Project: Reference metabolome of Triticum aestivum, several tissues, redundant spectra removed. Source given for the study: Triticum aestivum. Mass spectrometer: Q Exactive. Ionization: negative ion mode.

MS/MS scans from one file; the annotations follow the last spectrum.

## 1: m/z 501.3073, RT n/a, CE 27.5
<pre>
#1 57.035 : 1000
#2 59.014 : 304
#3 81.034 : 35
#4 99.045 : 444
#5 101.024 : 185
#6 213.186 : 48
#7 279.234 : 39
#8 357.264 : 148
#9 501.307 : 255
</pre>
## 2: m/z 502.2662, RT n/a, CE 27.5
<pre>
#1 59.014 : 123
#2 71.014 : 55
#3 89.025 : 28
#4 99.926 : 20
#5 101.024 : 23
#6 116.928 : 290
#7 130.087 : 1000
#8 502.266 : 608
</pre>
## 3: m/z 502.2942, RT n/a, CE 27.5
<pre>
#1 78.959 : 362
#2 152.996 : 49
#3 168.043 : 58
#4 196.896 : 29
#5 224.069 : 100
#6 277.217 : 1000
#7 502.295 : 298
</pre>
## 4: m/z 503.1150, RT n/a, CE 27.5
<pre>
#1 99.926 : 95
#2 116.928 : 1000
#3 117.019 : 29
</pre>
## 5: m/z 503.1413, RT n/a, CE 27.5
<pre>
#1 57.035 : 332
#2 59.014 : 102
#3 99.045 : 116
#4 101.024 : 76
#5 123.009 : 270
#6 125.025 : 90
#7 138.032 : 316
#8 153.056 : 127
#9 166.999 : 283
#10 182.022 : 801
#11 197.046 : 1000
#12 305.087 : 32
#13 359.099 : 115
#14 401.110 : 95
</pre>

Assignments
1 (501.3073): Ion C26H45O9-, likely [M-H]- of C26H46O9; structure open.
2 (502.2662): Ion C24H40NO10-, likely [M-H]- of C24H41NO10; structure open.
3 (502.2942): Ion C25H45NO7P-, likely [M-H]- of C25H46NO7P; structure open. Likely class: Glycerophospholipids.
Candidates for C25H46NO7P [M-H]-, with the chance of each: CCC=CCC=CCC=CCCCCCCCC(=O)OCC(O)COP(=O)(O)OCCN(C)C, p=43%; something else, p=57%
4 (503.1150): Unknown.
5 (503.1413): Ion C21H27O14-, likely [M-H]- of C21H28O14; structure open. Likely class: Tannins.
